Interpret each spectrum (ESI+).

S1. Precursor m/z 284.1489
    mz 99.0446 intensity 0.33 C5H7O2+
    mz 109.0653 intensity 0.15 C7H9O+
    mz 137.0600 intensity 0.17 C8H9O2+
    mz 151.0756 intensity 0.30 C9H11O2+
    mz 153.0552 intensity 0.11 C8H9O3+
    mz 161.0963 intensity 0.10 C11H13O+
    mz 175.1122 intensity 0.13 C12H15O+
    mz 189.0912 intensity 0.16 C12H13O2+
    mz 192.0642 intensity 0.11
    mz 203.1069 intensity 0.31 C13H15O2+
    mz 207.1016 intensity 0.11 C12H15O3+
    mz 213.0910 intensity 0.10 C14H13O2+
    mz 221.1171 intensity 0.21 C13H17O3+
    mz 224.0915 intensity 0.24
    mz 231.1019 intensity 0.61 C14H15O3+
    mz 249.1123 intensity 1.00 C14H17O4+
    mz 249.1483 intensity 0.10
    mz 252.0882 intensity 0.23
    mz 252.1240 intensity 0.14 C13H18NO4+
    mz 266.1406 intensity 0.10 C14H20NO4+
    mz 267.1229 intensity 0.73 C14H19O5+
    mz 284.1512 intensity 0.12 C14H22NO5+ precursor
Annotation: The ion is C14H22NO5+. Retention 3.5 min.

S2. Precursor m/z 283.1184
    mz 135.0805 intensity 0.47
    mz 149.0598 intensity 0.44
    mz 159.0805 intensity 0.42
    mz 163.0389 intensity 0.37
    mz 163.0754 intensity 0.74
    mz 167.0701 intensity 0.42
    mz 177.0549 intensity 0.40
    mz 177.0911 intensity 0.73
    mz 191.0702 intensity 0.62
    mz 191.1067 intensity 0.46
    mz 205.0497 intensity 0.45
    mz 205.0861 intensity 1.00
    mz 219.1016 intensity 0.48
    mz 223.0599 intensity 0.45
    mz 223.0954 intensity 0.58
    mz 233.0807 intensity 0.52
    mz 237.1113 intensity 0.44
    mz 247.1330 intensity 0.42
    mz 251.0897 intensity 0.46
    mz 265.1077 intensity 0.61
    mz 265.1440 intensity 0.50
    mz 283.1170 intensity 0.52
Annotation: No confident match or formula. Retention 3.5 min.

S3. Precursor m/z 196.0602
    mz 92.0499 intensity 0.02
    mz 93.0704 intensity 0.01
    mz 94.0656 intensity 0.02
    mz 108.0812 intensity 0.01
    mz 122.0242 intensity 0.02
    mz 122.0604 intensity 0.11 C7H8NO+
    mz 124.0759 intensity 0.01
    mz 136.0386 intensity 0.02
    mz 136.0757 intensity 0.14
    mz 138.0913 intensity 0.02
    mz 140.0343 intensity 1.00 C6H6NO3+
    mz 150.1001 intensity 0.01
    mz 150.1278 intensity 0.03
    mz 154.0500 intensity 0.30 C7H8NO3+
    mz 164.0703 intensity 0.07
    mz 178.0580 intensity 0.01
    mz 178.1225 intensity 0.05
    mz 179.0814 intensity 0.01
    mz 182.0450 intensity 0.60 C8H8NO4+
    mz 196.0605 intensity 0.48 C9H10NO4+ precursor
Annotation: The ion is C9H10NO4+. Likely class: Pyridines and derivatives. Retention 3.5 min.

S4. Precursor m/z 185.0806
    mz 79.0549 intensity 0.28 C6H7+
    mz 81.0706 intensity 0.21 C6H9+
    mz 83.0497 intensity 0.07 C5H7O+
    mz 93.0705 intensity 0.13 C7H9+
    mz 95.0861 intensity 0.08 C7H11+
    mz 97.0653 intensity 0.22 C6H9O+
    mz 107.0496 intensity 0.13 C7H7O+
    mz 107.0860 intensity 0.57 C8H11+
    mz 109.0652 intensity 0.26 C7H9O+
    mz 111.0445 intensity 1.00 C6H7O2+
    mz 121.1015 intensity 0.41
    mz 125.0600 intensity 0.41 C7H9O2+
    mz 125.0963 intensity 0.11
    mz 135.0443 intensity 0.13 C8H7O2+
    mz 139.0755 intensity 0.09 C8H11O2+
    mz 139.1120 intensity 0.15
    mz 149.0963 intensity 0.35
    mz 153.0548 intensity 0.50 C8H9O3+
    mz 167.0705 intensity 0.09 C9H11O3+
    mz 167.1068 intensity 0.37
    mz 171.0653 intensity 0.68 C8H11O4+
    mz 185.0809 intensity 0.16 C9H13O4+ precursor
Annotation: The ion is C9H13O4+. Retention 3.5 min.

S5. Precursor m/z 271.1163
    mz 105.0703 intensity 0.15 C8H9+
    mz 123.0807 intensity 0.15 C8H11O+
    mz 133.0652 intensity 0.16 C9H9O+
    mz 135.0807 intensity 0.15 C9H11O+
    mz 137.0600 intensity 0.18 C8H9O2+
    mz 151.0755 intensity 0.36 C9H11O2+
    mz 161.0600 intensity 0.22 C10H9O2+
    mz 165.0911 intensity 0.24 C10H13O2+
    mz 175.0757 intensity 0.15 C11H11O2+
    mz 179.0705 intensity 1.00 C10H11O3+
    mz 193.0862 intensity 0.51 C11H13O3+
    mz 207.0656 intensity 0.29 C11H11O4+
    mz 207.1023 intensity 0.15 C12H15O3+
    mz 211.0603 intensity 0.20 C10H11O5+
    mz 211.0970 intensity 0.39 C11H15O4+
    mz 221.0811 intensity 0.34 C12H13O4+
    mz 235.1333 intensity 0.17
    mz 239.0554 intensity 0.16
    mz 239.0917 intensity 0.34 C12H15O5+
    mz 239.1115 intensity 0.18
    mz 253.1053 intensity 0.17
    mz 271.1156 intensity 0.16
Annotation: The ion is C13H19O6+. Retention 3.5 min.

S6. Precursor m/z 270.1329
    mz 136.0757 intensity 0.05 C8H10NO+
    mz 150.0912 intensity 0.07 C9H12NO+
    mz 160.0756 intensity 0.03
    mz 164.0700 intensity 0.08
    mz 165.0915 intensity 0.03
    mz 178.0863 intensity 0.34 C10H12NO2+
    mz 182.0810 intensity 0.05
    mz 188.0708 intensity 0.03
    mz 193.0863 intensity 0.05 C11H13O3+
    mz 196.0968 intensity 0.08 C10H14NO3+
    mz 206.0812 intensity 0.16 C11H12NO3+
    mz 210.0762 intensity 0.04
    mz 210.1125 intensity 0.16 C11H16NO3+
    mz 217.1224 intensity 0.04
    mz 221.0810 intensity 0.03
    mz 235.0966 intensity 0.04
    mz 235.1328 intensity 0.04
    mz 238.1075 intensity 1.00 C12H16NO4+
    mz 252.1255 intensity 0.04
    mz 253.1073 intensity 0.05 C13H17O5+
    mz 253.1437 intensity 0.06
    mz 270.1339 intensity 0.14 C13H20NO5+ precursor
Annotation: The ion is C13H20NO5+. Retention 3.6 min.

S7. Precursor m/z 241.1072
    mz 93.0705 intensity 0.18 C7H9+
    mz 107.0860 intensity 0.13 C8H11+
    mz 109.0653 intensity 0.06 C7H9O+
    mz 111.0445 intensity 0.07 C6H7O2+
    mz 121.0651 intensity 0.42 C8H9O+
    mz 125.0602 intensity 0.07 C7H9O2+
    mz 135.0806 intensity 0.25 C9H11O+
    mz 139.0755 intensity 0.13 C8H11O2+
    mz 149.0599 intensity 0.15 C9H9O2+
    mz 149.0963 intensity 0.06 C10H13O+
    mz 153.0912 intensity 0.16 C9H13O2+
    mz 163.0755 intensity 1.00 C10H11O2+
    mz 163.1118 intensity 0.08 C11H15O+
    mz 167.0708 intensity 0.18 C9H11O3+
    mz 181.0510 intensity 0.09 C9H9O4+
    mz 181.0861 intensity 0.95 C10H13O3+
    mz 191.0706 intensity 0.10 C11H11O3+
    mz 195.1018 intensity 0.14 C11H15O3+
    mz 209.0811 intensity 0.50 C11H13O4+
    mz 223.0970 intensity 0.14 C12H15O4+
    mz 223.1320 intensity 0.08
    mz 241.1067 intensity 0.09 C12H17O5+ precursor
Annotation: The ion is C12H17O5+. Retention 3.6 min.

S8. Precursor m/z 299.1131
    mz 133.0651 intensity 0.32 C9H9O+
    mz 137.0599 intensity 0.34 C8H9O2+
    mz 151.0756 intensity 0.35 C9H11O2+
    mz 161.0600 intensity 0.84 C10H9O2+
    mz 161.0963 intensity 0.37 C11H13O+
    mz 163.0757 intensity 0.31 C10H11O2+
    mz 165.0548 intensity 0.41 C9H9O3+
    mz 179.0706 intensity 0.76 C10H11O3+
    mz 189.0549 intensity 0.62 C11H9O3+
    mz 189.0912 intensity 0.35 C12H13O2+
    mz 193.0497 intensity 0.38 C10H9O4+
    mz 193.0862 intensity 0.52 C11H13O3+
    mz 203.1069 intensity 0.31 C13H15O2+
    mz 207.0655 intensity 1.00 C11H11O4+
    mz 207.1010 intensity 0.34
    mz 221.0813 intensity 0.99 C12H13O4+
    mz 221.1165 intensity 0.39
    mz 235.0601 intensity 0.49 C12H11O5+
    mz 239.0906 intensity 0.56
    mz 249.0764 intensity 0.48 C13H13O5+
    mz 249.1125 intensity 0.34
    mz 267.0879 intensity 0.49 C13H15O6+
Annotation: Likely formula C14H18O7 ([M+H]+, ion C14H19O7+). Retention 3.7 min.

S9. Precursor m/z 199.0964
    mz 79.0549 intensity 0.01
    mz 91.0547 intensity 0.03
    mz 93.0704 intensity 0.19 C7H9+
    mz 95.0497 intensity 0.02
    mz 95.0860 intensity 0.13 C7H11+
    mz 97.0653 intensity 0.02
    mz 105.0703 intensity 0.05 C8H9+
    mz 111.0444 intensity 0.04
    mz 111.0808 intensity 0.19 C7H11O+
    mz 121.0650 intensity 0.32 C8H9O+
    mz 123.0807 intensity 0.19 C8H11O+
    mz 125.0599 intensity 0.03
    mz 139.0403 intensity 0.01
    mz 139.0754 intensity 1.00 C8H11O2+
    mz 149.0598 intensity 0.09 C9H9O2+
    mz 167.0703 intensity 0.49 C9H11O3+
    mz 185.0809 intensity 0.26 C9H13O4+
    mz 199.0965 intensity 0.01 C10H15O4+ precursor
Annotation: Likely formula C10H14O4 ([M+H]+, ion C10H15O4+). Retention 3.7 min.

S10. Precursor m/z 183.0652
    mz 79.0551 intensity 0.01
    mz 81.0706 intensity 0.03 C6H9+
    mz 83.0861 intensity 0.02 C6H11+
    mz 93.0704 intensity 0.02
    mz 95.0497 intensity 0.05 C6H7O+
    mz 95.0861 intensity 0.09 C7H11+
    mz 98.9847 intensity 0.01
    mz 99.0447 intensity 0.01
    mz 105.0704 intensity 0.04 C8H9+
    mz 107.0861 intensity 0.01
    mz 109.0653 intensity 0.06 C7H9O+
    mz 109.1017 intensity 0.02
    mz 123.0444 intensity 0.55 C7H7O2+
    mz 123.0808 intensity 0.13
    mz 137.0962 intensity 0.02
    mz 141.0547 intensity 0.04 C7H9O3+
    mz 151.0392 intensity 0.05 C8H7O3+
    mz 151.0756 intensity 0.06
    mz 165.0912 intensity 0.04
    mz 169.0502 intensity 0.02
    mz 169.0862 intensity 0.07
    mz 183.0655 intensity 1.00 C9H11O4+ precursor
Annotation: Likely formula C9H10O4 ([M+H]+, ion C9H11O4+). Retention 3.9 min.
Possible structures for C9H10O4 [M+H]+ (probability): Hydroxyphenyllactic acid, O=C(O)C(O)Cc1ccc(O)cc1 0.12; none of these 0.88

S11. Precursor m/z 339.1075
    mz 95.0497 intensity 0.09 C6H7O+
    mz 105.0340 intensity 1.00 C7H5O+
    mz 159.0808 intensity 0.07 C11H11O+
    mz 173.0962 intensity 0.08 C12H13O+
    mz 187.0755 intensity 0.07 C12H11O2+
    mz 191.0703 intensity 0.07 C11H11O3+
    mz 201.0913 intensity 0.11 C13H13O2+
    mz 205.0863 intensity 0.07 C12H13O3+
    mz 215.1067 intensity 0.08 C14H15O2+
    mz 219.0655 intensity 0.09 C12H11O4+
    mz 219.1012 intensity 0.09
    mz 229.0860 intensity 0.09 C14H13O3+
    mz 233.0808 intensity 0.08 C13H13O4+
    mz 233.1174 intensity 0.07 C14H17O3+
    mz 247.0606 intensity 0.10 C13H11O5+
    mz 247.0973 intensity 0.11 C14H15O4+
    mz 261.0765 intensity 0.07 C14H13O5+
    mz 261.1129 intensity 0.13 C15H17O4+
    mz 279.0870 intensity 0.09 C14H15O6+
    mz 279.1236 intensity 0.08
    mz 289.1077 intensity 0.07
    mz 307.1190 intensity 0.08
Annotation: Best ion formula, uncertain: C16H19O8+. Retention 3.9 min.

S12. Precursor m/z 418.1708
    mz 203.0705 intensity 0.47 C12H11O3+
    mz 231.0659 intensity 0.55
    mz 245.0810 intensity 0.61
    mz 249.0760 intensity 0.50
    mz 259.0608 intensity 0.55
    mz 263.0921 intensity 0.73
    mz 273.1128 intensity 0.47 C16H17O4+
    mz 277.1078 intensity 0.51 C15H17O5+
    mz 291.0868 intensity 0.98 C15H15O6+
    mz 291.1233 intensity 0.52 C16H19O5+
    mz 305.1024 intensity 0.57 C16H17O6+
    mz 305.1390 intensity 0.51 C17H21O5+
    mz 309.0978 intensity 0.55 C15H17O7+
    mz 319.0819 intensity 0.70 C16H15O7+
    mz 323.1133 intensity 1.00 C16H19O7+
    mz 333.1340 intensity 0.55
    mz 337.0921 intensity 0.61 C16H17O8+
    mz 337.1292 intensity 0.49 C17H21O7+
    mz 351.1074 intensity 0.94 C17H19O8+
    mz 351.1449 intensity 0.63
    mz 369.1190 intensity 0.67 C17H21O9+
    mz 383.1311 intensity 0.65
Annotation: Likely formula C18H24O10 ([M+NH4]+, ion C18H28NO10+). Retention 3.9 min.

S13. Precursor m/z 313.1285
    mz 133.0651 intensity 0.27 C9H9O+
    mz 147.0807 intensity 0.17 C10H11O+
    mz 161.0598 intensity 0.51 C10H9O2+
    mz 175.0756 intensity 0.34 C11H11O2+
    mz 179.0705 intensity 0.22 C10H11O3+
    mz 189.0548 intensity 0.35
    mz 193.0500 intensity 0.17 C10H9O4+
    mz 193.0860 intensity 0.62 C11H13O3+
    mz 203.0704 intensity 0.29 C12H11O3+
    mz 203.1068 intensity 0.19 C13H15O2+
    mz 207.0655 intensity 0.31 C11H11O4+
    mz 207.1016 intensity 0.17 C12H15O3+
    mz 217.1225 intensity 0.18 C14H17O2+
    mz 221.0478 intensity 0.17
    mz 221.0810 intensity 1.00 C12H13O4+
    mz 235.0967 intensity 0.30 C13H15O4+
    mz 235.1326 intensity 0.17
    mz 249.0760 intensity 0.40 C13H13O5+
    mz 253.1068 intensity 0.24
    mz 263.0922 intensity 0.17 C14H15O5+
    mz 263.1285 intensity 0.19
    mz 281.1026 intensity 0.42 C14H17O6+
Annotation: Likely formula C15H20O7 ([M+H]+, ion C15H21O7+). Retention 4.0 min.

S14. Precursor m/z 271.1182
    mz 95.0133 intensity 0.11 C5H3O2+
    mz 99.0446 intensity 0.13 C5H7O2+
    mz 105.0704 intensity 0.11 C8H9+
    mz 107.0860 intensity 0.09 C8H11+
    mz 109.0652 intensity 0.09 C7H9O+
    mz 123.0808 intensity 0.08 C8H11O+
    mz 127.0392 intensity 0.24 C6H7O3+
    mz 133.0650 intensity 0.12 C9H9O+
    mz 135.0806 intensity 0.10 C9H11O+
    mz 137.0599 intensity 0.27 C8H9O2+
    mz 151.0755 intensity 0.22 C9H11O2+
    mz 161.0598 intensity 0.14 C10H9O2+
    mz 165.0548 intensity 0.51 C9H9O3+
    mz 165.0912 intensity 0.12 C10H13O2+
    mz 179.0705 intensity 0.37 C10H11O3+
    mz 179.1063 intensity 0.07
    mz 193.0862 intensity 0.21 C11H13O3+
    mz 197.0811 intensity 1.00 C10H13O4+
    mz 207.0655 intensity 0.24 C11H11O4+
    mz 211.0965 intensity 0.23 C11H15O4+
    mz 221.0812 intensity 0.14 C12H13O4+
    mz 239.0915 intensity 0.74 C12H15O5+
Annotation: Likely formula C13H18O6 ([M+H]+, ion C13H19O6+). Retention 4.1 min.

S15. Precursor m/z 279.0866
    mz 143.0493 intensity 0.51 C10H7O+
    mz 145.1013 intensity 0.16 C11H13+
    mz 159.0805 intensity 0.23 C11H11O+
    mz 173.0963 intensity 0.22 C12H13O+
    mz 177.0912 intensity 0.19 C11H13O2+
    mz 187.0392 intensity 0.61 C11H7O3+
    mz 187.1121 intensity 0.16
    mz 191.0703 intensity 0.19 C11H11O3+
    mz 191.1067 intensity 0.15 C12H15O2+
    mz 201.0912 intensity 0.21 C13H13O2+
    mz 201.1275 intensity 0.22
    mz 205.0496 intensity 0.18 C11H9O4+
    mz 205.0859 intensity 0.16 C12H13O3+
    mz 219.0658 intensity 0.42 C12H11O4+
    mz 219.1012 intensity 0.35
    mz 219.1373 intensity 0.27
    mz 247.0614 intensity 1.00 C13H11O5+
    mz 247.0979 intensity 0.20
    mz 247.1342 intensity 0.17
    mz 261.1499 intensity 0.20
    mz 265.0708 intensity 0.23 C13H13O6+
    mz 279.0883 intensity 0.19 C14H15O6+ precursor
Annotation: The ion is C14H15O6+. Retention 4.2 min.

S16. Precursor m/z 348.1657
    mz 115.0758 intensity 0.36 C6H11O2+
    mz 143.0703 intensity 0.30 C7H11O3+
    mz 151.0753 intensity 0.24 C9H11O2+
    mz 161.0598 intensity 0.36 C10H9O2+
    mz 179.0704 intensity 0.58 C10H11O3+
    mz 189.0547 intensity 0.27 C11H9O3+
    mz 193.0863 intensity 0.57
    mz 207.0654 intensity 0.81
    mz 211.0962 intensity 0.37
    mz 221.0813 intensity 0.73 C12H13O4+
    mz 221.1161 intensity 0.22
    mz 225.0750 intensity 0.25
    mz 235.0601 intensity 0.50 C12H11O5+
    mz 239.0915 intensity 0.80 C12H15O5+
    mz 249.0761 intensity 0.45 C13H13O5+
    mz 249.1123 intensity 0.22 C14H17O4+
    mz 253.1069 intensity 0.37 C13H17O5+
    mz 267.0864 intensity 0.97 C13H15O6+
    mz 271.1172 intensity 0.25
    mz 281.1027 intensity 0.47 C14H17O6+
    mz 281.1387 intensity 0.30
    mz 299.1132 intensity 1.00 C14H19O7+
Annotation: Likely formula C15H22O8 ([M+NH4]+, ion C15H26NO8+). Retention 4.3 min.

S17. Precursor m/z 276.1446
    mz 87.0447 intensity 0.19 C4H7O2+
    mz 107.0497 intensity 0.09 C7H7O+
    mz 123.0808 intensity 0.10 C8H11O+
    mz 135.0444 intensity 0.19 C8H7O2+
    mz 139.0756 intensity 0.20 C8H11O2+
    mz 153.0548 intensity 0.09
    mz 155.0704 intensity 0.65 C8H11O3+
    mz 163.1126 intensity 0.08 C11H15O+
    mz 167.0705 intensity 1.00 C9H11O3+
    mz 171.1021 intensity 0.11 C9H15O3+
    mz 173.0813 intensity 0.13 C8H13O4+
    mz 181.0500 intensity 0.09 C9H9O4+
    mz 181.0861 intensity 0.09 C10H13O3+
    mz 181.1232 intensity 0.10 C11H17O2+
    mz 195.0655 intensity 0.29 C10H11O4+
    mz 199.0967 intensity 0.38 C10H15O4+
    mz 209.1172 intensity 0.09
    mz 216.1015 intensity 0.11
    mz 227.0916 intensity 0.61 C11H15O5+
    mz 227.1257 intensity 0.11
    mz 245.1026 intensity 0.10 C11H17O6+
    mz 259.1177 intensity 0.47 C12H19O6+
Annotation: Likely formula C12H18O6 ([M+NH4]+, ion C12H22NO6+). Retention 4.3 min.

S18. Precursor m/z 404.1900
    mz 115.0396 intensity 0.38 C5H7O3+
    mz 175.0757 intensity 0.35 C11H11O2+
    mz 193.0863 intensity 0.36 C11H13O3+
    mz 203.0704 intensity 0.44 C12H11O3+
    mz 217.0865 intensity 0.59 C13H13O3+
    mz 221.0812 intensity 0.36 C12H13O4+
    mz 231.0660 intensity 0.36
    mz 235.0611 intensity 0.35
    mz 235.0966 intensity 0.48
    mz 245.0813 intensity 0.67
    mz 249.0764 intensity 0.37
    mz 249.1120 intensity 0.43
    mz 263.0922 intensity 0.62
    mz 277.1078 intensity 0.85 C15H17O5+
    mz 295.0817 intensity 0.44
    mz 295.1183 intensity 0.58 C15H19O6+
    mz 305.1025 intensity 0.65 C16H17O6+
    mz 309.1339 intensity 0.44 C16H21O6+
    mz 323.1134 intensity 1.00 C16H19O7+
    mz 337.1287 intensity 0.67 C17H21O7+
    mz 337.1657 intensity 0.35
    mz 355.1399 intensity 0.68 C17H23O8+
Annotation: Likely formula C18H26O9 ([M+NH4]+, ion C18H30NO9+). Retention 4.4 min.

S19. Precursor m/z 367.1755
    mz 159.0806 intensity 0.55 C11H11O+
    mz 161.0962 intensity 0.51 C11H13O+
    mz 173.0965 intensity 0.57 C12H13O+
    mz 187.0754 intensity 0.55 C12H11O2+
    mz 187.1119 intensity 0.61 C13H15O+
    mz 201.0915 intensity 0.54 C13H13O2+
    mz 215.0708 intensity 0.75
    mz 215.1071 intensity 0.84 C14H15O2+
    mz 229.0866 intensity 0.67
    mz 229.1225 intensity 1.00 C15H17O2+
    mz 233.0809 intensity 0.57 C13H13O4+
    mz 243.1018 intensity 0.53
    mz 247.0963 intensity 0.84 C14H15O4+
    mz 257.1179 intensity 0.86 C16H17O3+
    mz 271.1334 intensity 0.57 C17H19O3+
    mz 275.0922 intensity 0.80
    mz 275.1285 intensity 0.83 C16H19O4+
    mz 289.1439 intensity 0.87 C17H21O4+
    mz 317.1389 intensity 0.88 C18H21O5+
    mz 335.1128 intensity 0.50
    mz 335.1495 intensity 0.75 C18H23O6+
    mz 367.1755 intensity 0.67 C19H27O7+ precursor
Annotation: The ion is C19H27O7+. Retention 4.4 min.

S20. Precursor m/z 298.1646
    mz 119.0859 intensity 0.03
    mz 143.0858 intensity 0.02
    mz 161.0963 intensity 0.39 C11H13O+
    mz 171.0806 intensity 0.02
    mz 203.1070 intensity 0.08 C13H15O2+
    mz 207.1019 intensity 1.00 C12H15O3+
    mz 221.1175 intensity 0.28 C13H17O3+
    mz 231.1382 intensity 0.03
    mz 235.1332 intensity 0.03
    mz 239.1280 intensity 0.04 C13H19O4+
    mz 253.1440 intensity 0.02
    mz 263.1281 intensity 0.11 C15H19O4+
    mz 281.1386 intensity 0.01
    mz 298.1670 intensity 0.02 C15H24NO5+ precursor
Annotation: The ion is C15H24NO5+. Retention 4.6 min.

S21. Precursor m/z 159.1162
    mz 81.0706 intensity 0.02
    mz 91.0549 intensity 0.16 C7H7+
    mz 105.0703 intensity 0.05 C8H9+
    mz 115.0546 intensity 0.06 C9H7+
    mz 116.0623 intensity 0.01
    mz 117.0703 intensity 1.00 C9H9+
    mz 117.9598 intensity 0.01
    mz 118.0653 intensity 0.01
    mz 119.0858 intensity 0.02
    mz 128.9511 intensity 0.04
    mz 129.0701 intensity 0.03
    mz 130.0781 intensity 0.03
    mz 131.0858 intensity 0.17 C10H11+
    mz 135.9451 intensity 0.01
    mz 144.0937 intensity 0.05
    mz 159.1171 intensity 0.61 C12H15+ precursor
Annotation: The ion is C12H15+. Retention 4.6 min.

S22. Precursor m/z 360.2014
    mz 87.0447 intensity 0.11 C4H7O2+
    mz 115.0394 intensity 1.00 C5H7O3+
    mz 121.1016 intensity 0.08 C9H13+
    mz 135.0805 intensity 0.04
    mz 149.0963 intensity 0.04 C10H13O+
    mz 173.0963 intensity 0.07 C12H13O+
    mz 177.0911 intensity 0.06 C11H13O2+
    mz 189.1638 intensity 0.04 C14H21+
    mz 191.1069 intensity 0.08 C12H15O2+
    mz 201.0913 intensity 0.06
    mz 205.0863 intensity 0.04
    mz 205.1226 intensity 0.06
    mz 219.1018 intensity 0.10
    mz 233.1175 intensity 0.11 C14H17O3+
    mz 237.1118 intensity 0.04
    mz 247.0965 intensity 0.09 C14H15O4+
    mz 251.1280 intensity 0.09 C14H19O4+
    mz 261.1123 intensity 0.10 C15H17O4+
    mz 265.1448 intensity 0.05 C15H21O4+
    mz 279.1222 intensity 0.19
    mz 293.1382 intensity 0.08 C16H21O5+
    mz 311.1499 intensity 0.11 C16H23O6+
Annotation: Likely formula C17H26O7 ([M+NH4]+, ion C17H30NO7+). Retention 4.8 min.

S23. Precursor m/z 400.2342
    mz 133.1016 intensity 0.40 C10H13+
    mz 157.1016 intensity 0.42 C12H13+
    mz 191.1068 intensity 0.60 C12H15O2+
    mz 213.1279 intensity 0.41 C15H17O+
    mz 217.1228 intensity 0.46 C14H17O2+
    mz 231.1019 intensity 0.44
    mz 231.1374 intensity 0.44
    mz 245.1176 intensity 0.44
    mz 245.1544 intensity 0.54
    mz 255.1386 intensity 0.47 C17H19O2+
    mz 273.1490 intensity 0.69 C17H21O3+
    mz 291.1227 intensity 0.54
    mz 291.1593 intensity 0.46 C17H23O4+
    mz 301.1440 intensity 0.64 C18H21O4+
    mz 305.1750 intensity 0.54 C18H25O4+
    mz 315.1593 intensity 0.45 C19H23O4+
    mz 319.1182 intensity 0.43
    mz 319.1551 intensity 0.54 C18H23O5+
    mz 323.1496 intensity 0.45 C17H23O6+
    mz 333.1702 intensity 1.00 C19H25O5+
    mz 351.1431 intensity 0.60
    mz 351.1809 intensity 0.85 C19H27O6+
Annotation: Likely formula C20H30O7 ([M+NH4]+, ion C20H34NO7+). Retention 5.0 min.

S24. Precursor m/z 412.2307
    mz 95.0859 intensity 0.32 C7H11+
    mz 107.0860 intensity 0.25 C8H11+
    mz 109.1019 intensity 0.34 C8H13+
    mz 121.1018 intensity 0.27 C9H13+
    mz 133.1011 intensity 0.32 C10H13+
    mz 145.1010 intensity 0.32 C11H13+
    mz 159.1174 intensity 0.25 C12H15+
    mz 211.1128 intensity 0.33 C15H15O+
    mz 225.1283 intensity 0.29 C16H17O+
    mz 229.1239 intensity 0.29
    mz 243.1386 intensity 0.39
    mz 253.1230 intensity 0.31
    mz 257.1543 intensity 0.31
    mz 271.1335 intensity 0.42
    mz 285.1495 intensity 0.45 C18H21O3+
    mz 303.1596 intensity 0.42 C18H23O4+
    mz 313.1441 intensity 0.37 C19H21O4+
    mz 317.1753 intensity 0.48 C19H25O4+
    mz 331.1551 intensity 0.54 C19H23O5+
    mz 345.1700 intensity 0.37 C20H25O5+
    mz 363.1808 intensity 1.00 C20H27O6+
    mz 377.1936 intensity 0.41
Annotation: Likely formula C21H30O7 ([M+NH4]+, ion C21H34NO7+). Retention 5.3 min.

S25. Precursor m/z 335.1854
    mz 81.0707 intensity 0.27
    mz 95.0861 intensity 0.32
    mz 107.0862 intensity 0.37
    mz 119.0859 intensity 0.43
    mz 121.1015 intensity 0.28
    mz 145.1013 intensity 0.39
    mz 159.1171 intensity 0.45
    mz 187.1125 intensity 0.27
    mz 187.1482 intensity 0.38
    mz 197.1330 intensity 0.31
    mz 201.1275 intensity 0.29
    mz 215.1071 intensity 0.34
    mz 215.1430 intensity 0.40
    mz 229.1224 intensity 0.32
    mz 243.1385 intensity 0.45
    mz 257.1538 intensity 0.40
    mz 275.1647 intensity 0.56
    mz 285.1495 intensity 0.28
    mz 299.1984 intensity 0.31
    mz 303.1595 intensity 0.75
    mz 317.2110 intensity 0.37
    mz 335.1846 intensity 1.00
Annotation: Unknown. Retention 5.3 min.

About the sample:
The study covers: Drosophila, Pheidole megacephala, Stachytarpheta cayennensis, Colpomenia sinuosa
Instrument: Q Exactive
Extract: methanol (100%)
Material: seawater dissolved organic matter
Method: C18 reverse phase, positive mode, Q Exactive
Latitude and longitude as deposited: 21.64 N, 158.06 W
Project: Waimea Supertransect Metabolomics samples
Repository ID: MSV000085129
